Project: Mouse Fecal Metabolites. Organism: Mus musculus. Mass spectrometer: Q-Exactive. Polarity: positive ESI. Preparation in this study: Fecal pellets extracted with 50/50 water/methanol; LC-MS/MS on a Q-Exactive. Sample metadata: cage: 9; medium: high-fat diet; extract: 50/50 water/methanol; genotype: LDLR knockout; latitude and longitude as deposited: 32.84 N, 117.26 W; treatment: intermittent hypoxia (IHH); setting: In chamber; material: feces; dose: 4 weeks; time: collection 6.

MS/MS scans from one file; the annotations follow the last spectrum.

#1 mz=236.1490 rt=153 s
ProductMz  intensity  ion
56.9652  0.043
67.0545  0.082  C5H7+
69.0702  0.044  C5H9+
81.0699  0.047  C6H9+
84.0815  0.038
86.0965  0.053
93.0698  0.040
95.0865  0.037
109.1012  0.257  C8H13+
119.0857  0.050  C9H11+
120.0806  0.044
137.0963  0.044  C9H13O+
155.1065  0.339  C9H15O2+
156.1103  0.042
173.1173  1.000  C9H17O3+
174.1207  0.120
177.1297  0.038
201.1150  0.074
#2 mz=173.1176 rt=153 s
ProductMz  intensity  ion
55.0547  0.043  C4H7+
59.0496  0.060  C3H7O+
67.0545  0.837  C5H7+
68.0578  0.051
81.0700  0.089  C6H9+
83.0855  0.081  C6H11+
85.0649  0.049  C5H9O+
86.0964  0.049
91.0541  0.046  C7H7+
95.0864  0.067  C7H11+
109.1012  1.000  C8H13+
110.1058  0.110
119.0856  0.073  C9H11+
122.0192  0.095
128.1451  0.054
146.0619  0.065
150.0142  0.137
173.1177  0.089  C9H17O3+ precursor
#3 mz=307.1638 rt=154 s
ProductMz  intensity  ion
70.0654  0.039
81.0700  0.038
86.0964  0.052  C5H12N+
123.1168  0.033
124.0757  0.036
126.0219  0.114
126.0914  0.046  C7H12NO+
136.0759  0.113  C8H10NO+
138.0915  0.316  C8H12NO+
139.0950  0.030
147.1168  0.038
152.0705  0.164  C8H10NO2+
164.0704  1.000  C9H10NO2+
165.0741  0.112
165.1273  0.042  C11H17O+
170.0811  0.054  C8H12NO3+
182.0812  0.258  C9H12NO3+
307.1636  0.035  C16H23N2O4+ precursor
#4 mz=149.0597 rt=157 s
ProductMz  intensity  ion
55.0183  0.116  C3H3O+
56.0499  0.185
56.9656  0.083
67.9356  0.085
84.0444  0.199
91.0541  0.131  C7H7+
93.0698  0.216  C7H9+
102.0549  0.109
103.0541  0.410  C8H7+
104.0538  0.223
105.0699  0.185  C8H9+
121.0649  0.643  C8H9O+
122.0193  0.190
123.0806  0.366
131.0492  0.898  C9H7O+
132.0528  0.090
133.0316  0.133
149.0597  1.000  C9H9O2+ precursor
#5 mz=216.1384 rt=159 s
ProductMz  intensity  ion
56.9652  0.024
71.0131  0.019
173.0831  0.047
175.0993  0.022
186.0914  0.032
188.1071  0.098  C12H14NO+
201.1151  0.854  C13H15NO+•
202.1185  0.150
216.1383  1.000  C14H18NO+ precursor

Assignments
1 (236.1490): Likely formula C10H18O5 ([M+NH4]+, ion C10H22NO5+).
Chance of each structure for C10H18O5 [M+NH4]+: 2-Hydroxydecanedioic acid, O=C(O)CCCCCCCC(O)C(=O)O: 0.24; other: 0.76
2 (173.1176): The ion is C9H17O3+. Possibly formed in the source.
3 (307.1638): The ion is C16H23N2O4+.
4 (149.0597): The ion is C9H9O2+.
Chance of each structure for C9H8O2 [M+H]+: 3H-indene-1,6-diol, OC1=CCc2ccc(O)cc21: 0.07; 1H-indene-1,6-diol, Oc1ccc2c(c1)C(O)C=C2: 0.04; other: 0.89
5 (216.1384): Likely formula C14H17NO ([M+H]+, ion C14H18NO+).
Chance of each structure for C14H17NO [M+H]+: 6-methoxy-4a-methyl-1,2,3,4-tetrahydrocarbazole, COc1ccc2c(c1)C1(C)CCCCC1=N2: 0.06; 7-methoxy-9-methyl-1,2,3,4-tetrahydrocarbazole, COc1ccc2c3c(n(C)c2c1)CCCC3: 0.05; 8-methoxy-5-methyl-2,3,4,9-tetrahydro-1H-carbazole, COc1ccc(C)c2c3c([nH]c12)CCCC3: 0.05; COc1cc2c3c(c1)c(C)c(C)n3CCC2: 0.04; 8-methoxy-9-methyl-1,2,3,4-tetrahydrocarbazole, COc1cccc2c3c(n(C)c12)CCCC3: 0.04; other: 0.76
